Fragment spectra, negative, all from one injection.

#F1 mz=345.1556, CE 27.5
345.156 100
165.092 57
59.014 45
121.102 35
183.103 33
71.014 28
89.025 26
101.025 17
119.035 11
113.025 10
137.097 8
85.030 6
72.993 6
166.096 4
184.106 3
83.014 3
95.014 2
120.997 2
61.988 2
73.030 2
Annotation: Level 3: related to the [M-H]- ion of Hydroxytyrosol 1-O-glucoside, OCC1OC(OCCc2ccc(O)c(O)c2)C(O)C(O)C1O, with +C2H6 (+30.0470 Da). (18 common, 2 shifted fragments) So [M-H]- of C16H26O8. Treat the relationship as a lead only.
Annotated peaks: m/z 59.014 C2H3O2-; m/z 71.014 C3H3O2-; m/z 72.993 C2HO3-; m/z 73.030 C3H5O2-; m/z 83.014 C4H3O2-; m/z 85.030 C4H5O2-; m/z 89.025 C3H5O3-; m/z 95.014 C5H3O2-; m/z 101.025 C4H5O3-; m/z 113.025 C5H5O3-; m/z 119.035 C4H7O4-; m/z 165.092 C10H13O2- (C6H12O6 lost); m/z 183.103 C10H15O3- (C6H10O5 lost); m/z 345.156 C16H25O8- precursor

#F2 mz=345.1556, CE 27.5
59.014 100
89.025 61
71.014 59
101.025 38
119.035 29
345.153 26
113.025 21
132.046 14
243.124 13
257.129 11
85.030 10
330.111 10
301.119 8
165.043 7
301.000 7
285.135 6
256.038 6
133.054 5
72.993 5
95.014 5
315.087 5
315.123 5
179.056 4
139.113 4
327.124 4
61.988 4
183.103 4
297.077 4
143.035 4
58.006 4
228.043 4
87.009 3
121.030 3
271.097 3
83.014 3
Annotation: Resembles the [M-H]- spectrum of 2-(6-hydroxy-2,6-dimethylocta-2,7-dienoxy)-6-(hydroxymethyl)oxane-3,4,5-triol (C=CC(C)(O)CCC=C(C)COC1OC(CO)C(O)C(O)C1O, m/z 331.1762); the precursor differs by +O -H2. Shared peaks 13, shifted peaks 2. That gives C16H26O8 ([M-H]-). The scaffold is a hypothesis.
Annotated peaks: m/z 59.014 C2H3O2-; m/z 71.014 C3H3O2-; m/z 72.993 C2HO3-; m/z 83.014 C4H3O2-; m/z 85.030 C4H5O2-; m/z 87.009 C3H3O3-; m/z 89.025 C3H5O3-; m/z 95.014 C5H3O2-; m/z 101.025 C4H5O3-; m/z 113.025 C5H5O3-; m/z 119.035 C4H7O4-; m/z 183.103 C10H15O3- (C6H10O5 lost); m/z 345.153 C16H25O8- precursor

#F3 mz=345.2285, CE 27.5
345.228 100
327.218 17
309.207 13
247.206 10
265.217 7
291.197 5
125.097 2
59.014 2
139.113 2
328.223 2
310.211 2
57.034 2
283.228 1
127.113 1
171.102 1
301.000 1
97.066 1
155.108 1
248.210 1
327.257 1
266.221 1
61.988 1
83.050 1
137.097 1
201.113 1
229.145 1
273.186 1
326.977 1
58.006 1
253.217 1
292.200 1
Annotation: Ion C18H33O6-, likely [M-H]- of C18H34O6; structure open.
Chance of each structure for C18H34O6 [M-H]-: Phloionic acid, O=C(O)CCCCCCCC(O)C(O)CCCCCCCC(=O)O: 30%; O=C(O)CCCCCCCCC(O)C(O)CCCCCCC(=O)O (in silico): 3%; none of these: 67%
Annotated peaks: m/z 57.034 C3H5O-; m/z 59.014 C2H3O2-; m/z 83.050 C5H7O-; m/z 97.066 C6H9O-; m/z 125.097 C8H13O-; m/z 127.113 C8H15O-; m/z 137.097 C9H13O-; m/z 139.113 C9H15O-; m/z 155.108 C9H15O2- (C9H18O4 lost); m/z 171.102 C9H15O3- (C9H18O3 lost); m/z 201.113 C10H17O4- (C8H16O2 lost); m/z 229.145 C12H21O4- (C6H12O2 lost); m/z 247.206 C17H27O- (CH6O5 lost); m/z 265.217 C17H29O2- (CH4O4 lost); m/z 273.186 C18H25O2- (H8O4 lost); m/z 283.228 C17H31O3- (CH2O3 lost); m/z 291.197 C18H27O3- (3 H2O lost); m/z 309.207 C18H29O4- (2 H2O lost); m/z 327.218 C18H31O5- (H2O lost); m/z 345.228 C18H33O6- precursor

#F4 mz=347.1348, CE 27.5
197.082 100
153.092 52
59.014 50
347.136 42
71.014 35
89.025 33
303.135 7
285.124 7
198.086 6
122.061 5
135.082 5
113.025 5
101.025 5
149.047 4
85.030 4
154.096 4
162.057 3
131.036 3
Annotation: Ion C15H23O9-, likely [M-H]- of C15H24O9; structure open. Likely class: Organooxygen compounds.
Annotated peaks: m/z 59.014 C2H3O2-; m/z 71.014 C3H3O2-; m/z 89.025 C3H5O3-; m/z 101.025 C4H5O3-; m/z 113.025 C5H5O3-; m/z 135.082 C9H11O-; m/z 149.047 C5H9O5- (C10H14O4 lost); m/z 153.092 C9H13O2- (C6H10O7 lost); m/z 197.082 C10H13O4- (C5H10O5 lost); m/z 347.136 C15H23O9- precursor

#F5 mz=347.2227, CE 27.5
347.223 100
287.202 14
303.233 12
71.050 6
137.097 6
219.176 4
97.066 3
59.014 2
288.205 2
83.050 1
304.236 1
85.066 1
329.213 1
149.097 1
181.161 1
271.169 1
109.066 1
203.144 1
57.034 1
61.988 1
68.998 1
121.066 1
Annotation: The ion is C21H31O4-.
Annotated peaks: m/z 59.014 C2H3O2-; m/z 71.050 C4H7O-; m/z 83.050 C5H7O-; m/z 85.066 C5H9O-; m/z 97.066 C6H9O-; m/z 109.066 C7H9O-; m/z 137.097 C9H13O-; m/z 149.097 C10H13O- (C11H18O3 lost); m/z 181.161 C12H21O- (C9H10O3 lost); m/z 203.144 C14H19O- (C7H12O3 lost); m/z 219.176 C15H23O- (C6H8O3 lost); m/z 287.202 C19H27O2- (C2H4O2 lost); m/z 303.233 C20H31O2- (CO2 lost); m/z 329.213 C21H29O3- (H2O lost); m/z 347.223 C21H31O4- precursor

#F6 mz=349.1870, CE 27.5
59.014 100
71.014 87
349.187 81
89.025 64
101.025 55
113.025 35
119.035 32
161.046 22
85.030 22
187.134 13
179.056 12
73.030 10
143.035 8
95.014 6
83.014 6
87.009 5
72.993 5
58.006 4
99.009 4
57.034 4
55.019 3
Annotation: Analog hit: 2-(6-hydroxy-2,6-dimethylocta-2,7-dienoxy)-6-(hydroxymethyl)oxane-3,4,5-triol | C=CC(C)(O)CCC=C(C)COC1OC(CO)C(O)C(O)C1O | [M-H]- | delta +18.0106 | +H2O. (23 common, 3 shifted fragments) Ion formula C16H29O8-. Reads as water added: a hydrated form, or a less dehydrated ion of the same compound.
Annotated peaks: m/z 55.019 C3H3O-; m/z 57.034 C3H5O-; m/z 59.014 C2H3O2-; m/z 71.014 C3H3O2-; m/z 72.993 C2HO3-; m/z 73.030 C3H5O2-; m/z 83.014 C4H3O2-; m/z 85.030 C4H5O2-; m/z 87.009 C3H3O3-; m/z 89.025 C3H5O3-; m/z 95.014 C5H3O2-; m/z 99.009 C4H3O3-; m/z 101.025 C4H5O3-; m/z 113.025 C5H5O3-; m/z 119.035 C4H7O4-; m/z 143.035 C6H7O4-; m/z 161.046 C6H9O5- (C10H20O3 lost); m/z 179.056 C6H11O6- (C10H18O2 lost); m/z 187.134 C10H19O3- (C6H10O5 lost); m/z 349.187 C16H29O8- precursor

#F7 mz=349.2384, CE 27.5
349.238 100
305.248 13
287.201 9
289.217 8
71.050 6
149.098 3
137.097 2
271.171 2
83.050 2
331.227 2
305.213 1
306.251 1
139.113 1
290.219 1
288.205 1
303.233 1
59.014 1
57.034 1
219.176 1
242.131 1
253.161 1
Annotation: The ion is C21H33O4-.
Annotated peaks: m/z 59.014 C2H3O2-; m/z 71.050 C4H7O-; m/z 83.050 C5H7O-; m/z 137.097 C9H13O-; m/z 139.113 C9H15O-; m/z 149.098 C10H13O-; m/z 271.171 C18H23O2- (C3H10O2 lost); m/z 287.201 C19H27O2- (C2H6O2 lost); m/z 289.217 C19H29O2- (C2H4O2 lost); m/z 303.233 C20H31O2- (CH2O2 lost); m/z 305.213 C19H29O3- (C2H4O lost); m/z 305.248 C20H33O2- (CO2 lost); m/z 331.227 C21H31O3- (H2O lost); m/z 349.238 C21H33O4- precursor

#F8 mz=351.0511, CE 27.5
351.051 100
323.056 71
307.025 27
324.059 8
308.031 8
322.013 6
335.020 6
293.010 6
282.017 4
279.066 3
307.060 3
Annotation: Ion C19H11O7-, likely [M-H]- of C19H12O7; structure open.
Annotated peaks: m/z 279.066 C17H11O4- (C2O3 lost); m/z 323.056 C18H11O6- (CO lost); m/z 351.051 C19H11O7- precursor

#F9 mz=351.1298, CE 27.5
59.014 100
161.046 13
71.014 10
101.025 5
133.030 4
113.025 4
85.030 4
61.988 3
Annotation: Ion C14H23O10-, likely [M-H]- of C14H24O10; structure open.
Annotated peaks: m/z 59.014 C2H3O2-; m/z 71.014 C3H3O2-; m/z 101.025 C4H5O3-; m/z 133.030 C8H5O2-; m/z 161.046 C6H9O5- (C8H14O5 lost)

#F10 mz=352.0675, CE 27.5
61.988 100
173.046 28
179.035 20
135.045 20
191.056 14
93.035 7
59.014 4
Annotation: Tentative composition C15H14NO9-.
Annotated peaks: m/z 59.014 C2H3O2-; m/z 93.035 C6H5O-; m/z 135.045 C8H7O2-; m/z 173.046 C7H9O5- (C8H5NO4 lost); m/z 179.035 C9H7O4- (C6H7NO5 lost)

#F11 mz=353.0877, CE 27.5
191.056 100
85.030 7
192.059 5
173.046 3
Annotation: Neutral formula C16H18O9 ([M-H]-); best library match Chlorogenic Acid, SMILES O=C(C=Cc1ccc(O)c(O)c1)OC1CC(O)(C(=O)O)CC(O)C1O. The spectrum does not separate it from 1-Caffeoylquinic acid (O=C(C=Cc1ccc(O)c(O)c1)OC1(C(=O)O)CC(O)C(O)C(O)C1).
Annotated peaks: m/z 85.030 C4H5O2-; m/z 191.056 C7H11O6- (C9H6O3 lost)

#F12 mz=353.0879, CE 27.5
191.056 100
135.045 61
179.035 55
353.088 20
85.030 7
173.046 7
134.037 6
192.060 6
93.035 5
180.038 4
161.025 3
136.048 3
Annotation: Putatively Chlorogenic Acid (C16H18O9, [M-H]-): O=C(C=Cc1ccc(O)c(O)c1)OC1CC(O)(C(=O)O)CC(O)C1O Regioisomers cannot be ruled out by MS2. Class: Organic oxygen compounds > Organooxygen compounds.
Annotated peaks: m/z 85.030 C4H5O2-; m/z 93.035 C6H5O-; m/z 135.045 C8H7O2- from *C=Cc1ccc(O)c(O)c1; m/z 161.025 C9H5O3- from *C(=O)C=Cc1ccc(O)c(O)c1; m/z 173.046 C7H9O5- from *C1CC(O)(C(=O)O)CC(O)C1O; m/z 179.035 C9H7O4- caffeate; m/z 191.056 C7H11O6- quinate; m/z 353.088 C16H17O9- precursor

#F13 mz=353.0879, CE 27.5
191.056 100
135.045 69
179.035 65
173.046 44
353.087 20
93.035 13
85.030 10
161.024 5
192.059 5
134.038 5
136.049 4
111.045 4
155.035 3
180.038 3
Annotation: The ion is C16H17O9-. Likely class: Organooxygen compounds.
Annotated peaks: m/z 85.030 C4H5O2-; m/z 93.035 C6H5O-; m/z 135.045 C8H7O2-; m/z 161.024 C9H5O3- (C7H12O6 lost); m/z 173.046 C7H9O5- (C9H8O4 lost); m/z 179.035 C9H7O4- (C7H10O5 lost); m/z 191.056 C7H11O6- (C9H6O3 lost); m/z 353.087 C16H17O9- precursor

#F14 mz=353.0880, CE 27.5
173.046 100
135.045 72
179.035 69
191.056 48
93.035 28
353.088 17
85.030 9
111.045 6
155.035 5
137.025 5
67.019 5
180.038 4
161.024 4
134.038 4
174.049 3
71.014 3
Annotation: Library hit: Cryptochlorogenic acid; C16H18O9; [M-H]-; O=C(C=Cc1ccc(O)c(O)c1)OC1C(O)CC(O)(C(=O)O)CC1O. Class: Organooxygen compounds.
Annotated peaks: m/z 67.019 C4H3O-; m/z 71.014 C3H3O2-; m/z 85.030 C4H5O2-; m/z 93.035 C6H5O-; m/z 111.045 C6H7O2-; m/z 135.045 C8H7O2- from *C=Cc1ccc(O)c(O)c1; m/z 137.025 C7H5O3-; m/z 155.035 C7H7O4- (C9H10O5 lost); m/z 161.024 C9H5O3- from *C(=O)C=Cc1ccc(O)c(O)c1; m/z 173.046 C7H9O5- from *C1C(O)CC(O)(C(=O)O)CC1O; m/z 179.035 C9H7O4- caffeate; m/z 191.056 C7H11O6- quinate; m/z 353.088 C16H17O9- precursor

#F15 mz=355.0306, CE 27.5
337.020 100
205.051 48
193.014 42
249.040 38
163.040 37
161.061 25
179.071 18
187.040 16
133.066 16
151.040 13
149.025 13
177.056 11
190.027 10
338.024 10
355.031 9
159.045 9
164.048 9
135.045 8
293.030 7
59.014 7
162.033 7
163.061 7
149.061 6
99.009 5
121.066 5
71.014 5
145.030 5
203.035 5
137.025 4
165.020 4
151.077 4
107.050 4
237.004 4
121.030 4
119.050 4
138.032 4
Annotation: C14H12O11, seen as [M-H]-. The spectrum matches Chebulic acid, O=C(O)CC(C(=O)O)C1c2c(cc(O)c(O)c2O)C(=O)OC1C(=O)O (MSI level 2).
Annotated peaks: m/z 99.009 C4H3O3-; m/z 107.050 C7H7O-; m/z 119.050 C8H7O-; m/z 121.030 C7H5O2-; m/z 135.045 C8H7O2-; m/z 137.025 C7H5O3-; m/z 145.030 C9H5O2-; m/z 149.025 C8H5O3-; m/z 151.040 C8H7O3-; m/z 159.045 C10H7O2- (C4H4O9 lost); m/z 161.061 C10H9O2- (C4H2O9 lost); m/z 163.040 C9H7O3- (C5H4O8 lost); m/z 165.020 C8H5O4- (C6H6O7 lost); m/z 177.056 C10H9O3- (C4H2O8 lost); m/z 187.040 C11H7O3- (C3H4O8 lost); m/z 190.027 C10H6O4-•; m/z 193.014 C9H5O5- (C5H6O6 lost); m/z 203.035 C11H7O4- (C3H4O7 lost); m/z 205.051 C11H9O4- (C3H2O7 lost); m/z 249.040 C12H9O6- (C2H2O5 lost); m/z 293.030 C13H9O8- (CH2O3 lost); m/z 337.020 C14H9O10- (H2O lost); m/z 355.031 C14H11O11- precursor

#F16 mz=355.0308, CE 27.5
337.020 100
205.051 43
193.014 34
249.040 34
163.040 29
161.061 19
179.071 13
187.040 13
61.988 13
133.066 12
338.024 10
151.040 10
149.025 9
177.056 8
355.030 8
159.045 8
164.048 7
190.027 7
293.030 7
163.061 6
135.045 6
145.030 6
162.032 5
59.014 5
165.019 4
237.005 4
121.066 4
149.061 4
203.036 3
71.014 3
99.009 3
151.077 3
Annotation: C14H12O11, seen as [M-H]-. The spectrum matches Chebulic acid, O=C(O)CC(C(=O)O)C1c2c(cc(O)c(O)c2O)C(=O)OC1C(=O)O (MSI level 2).
Annotated peaks: m/z 99.009 C4H3O3-; m/z 135.045 C8H7O2-; m/z 145.030 C9H5O2-; m/z 149.025 C8H5O3-; m/z 151.040 C8H7O3-; m/z 159.045 C10H7O2- (C4H4O9 lost); m/z 161.061 C10H9O2- (C4H2O9 lost); m/z 163.040 C9H7O3- (C5H4O8 lost); m/z 165.019 C8H5O4- (C6H6O7 lost); m/z 177.056 C10H9O3- (C4H2O8 lost); m/z 187.040 C11H7O3- (C3H4O8 lost); m/z 193.014 C9H5O5- (C5H6O6 lost); m/z 203.036 C11H7O4- (C3H4O7 lost); m/z 205.051 C11H9O4- (C3H2O7 lost); m/z 249.040 C12H9O6- (C2H2O5 lost); m/z 293.030 C13H9O8- (CH2O3 lost); m/z 337.020 C14H9O10- (H2O lost); m/z 355.030 C14H11O11- precursor

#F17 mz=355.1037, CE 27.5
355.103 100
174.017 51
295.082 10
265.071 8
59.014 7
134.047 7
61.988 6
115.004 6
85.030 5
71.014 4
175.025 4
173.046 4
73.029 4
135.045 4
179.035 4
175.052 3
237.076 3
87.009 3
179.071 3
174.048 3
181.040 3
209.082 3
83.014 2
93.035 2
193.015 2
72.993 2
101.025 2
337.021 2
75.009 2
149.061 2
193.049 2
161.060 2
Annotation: The ion is C16H19O9-.
Annotated peaks: m/z 59.014 C2H3O2-; m/z 71.014 C3H3O2-; m/z 72.993 C2HO3-; m/z 73.029 C3H5O2-; m/z 83.014 C4H3O2-; m/z 85.030 C4H5O2-; m/z 87.009 C3H3O3-; m/z 93.035 C6H5O-; m/z 101.025 C4H5O3-; m/z 115.004 C4H3O4-; m/z 135.045 C8H7O2-; m/z 173.046 C7H9O5- (C9H10O4 lost); m/z 174.017 C6H6O6-•; m/z 175.025 C6H7O6- (C10H12O3 lost); m/z 179.035 C9H7O4- (C7H12O5 lost); m/z 179.071 C10H11O3- (C6H8O6 lost); m/z 193.015 C9H5O5- (C7H14O4 lost); m/z 209.082 C11H13O4- (C5H6O5 lost); m/z 237.076 C12H13O5- (C4H6O4 lost); m/z 265.071 C13H13O6- (C3H6O3 lost); m/z 295.082 C14H15O7- (C2H4O2 lost); m/z 355.103 C16H19O9- precursor

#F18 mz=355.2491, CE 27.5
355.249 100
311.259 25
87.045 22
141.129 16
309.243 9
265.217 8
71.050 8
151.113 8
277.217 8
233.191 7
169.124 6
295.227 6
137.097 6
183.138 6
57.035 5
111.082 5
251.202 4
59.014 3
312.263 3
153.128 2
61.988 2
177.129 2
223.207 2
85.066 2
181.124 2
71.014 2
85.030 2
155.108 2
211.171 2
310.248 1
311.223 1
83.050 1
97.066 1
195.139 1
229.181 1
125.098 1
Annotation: The ion is C20H35O5-.
Annotated peaks: m/z 57.035 C3H5O-; m/z 59.014 C2H3O2-; m/z 71.014 C3H3O2-; m/z 71.050 C4H7O-; m/z 83.050 C5H7O-; m/z 85.030 C4H5O2-; m/z 85.066 C5H9O-; m/z 87.045 C4H7O2-; m/z 97.066 C6H9O-; m/z 111.082 C7H11O-; m/z 125.098 C8H13O-; m/z 137.097 C9H13O-; m/z 141.129 C9H17O-; m/z 151.113 C10H15O-; m/z 153.128 C10H17O-; m/z 155.108 C9H15O2-; m/z 169.124 C10H17O2- (C10H18O3 lost); m/z 177.129 C12H17O- (C8H18O4 lost); m/z 181.124 C11H17O2- (C9H18O3 lost); m/z 183.138 C11H19O2- (C9H16O3 lost); m/z 195.139 C12H19O2- (C8H16O3 lost); m/z 211.171 C13H23O2- (C7H12O3 lost); m/z 223.207 C15H27O- (C5H8O4 lost); m/z 229.181 C13H25O3- (C7H10O2 lost); m/z 233.191 C16H25O- (C4H10O4 lost); m/z 251.202 C16H27O2- (C4H8O3 lost); m/z 265.217 C17H29O2- (C3H6O3 lost); m/z 277.217 C18H29O2- (C2H6O3 lost); m/z 295.227 C18H31O3- (C2H4O2 lost); m/z 309.243 C19H33O3- (CH2O2 lost); m/z 311.223 C18H31O4- (C2H4O lost); m/z 311.259 C19H35O3- (CO2 lost); m/z 355.249 C20H35O5- precursor

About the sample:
Study organism: Quercus aliena var. acutiserrata
MS platform: Q Exactive
Title: Reference metabolome of Quercus aliena var. acutiserrata, several tissues, redundant spectra removed
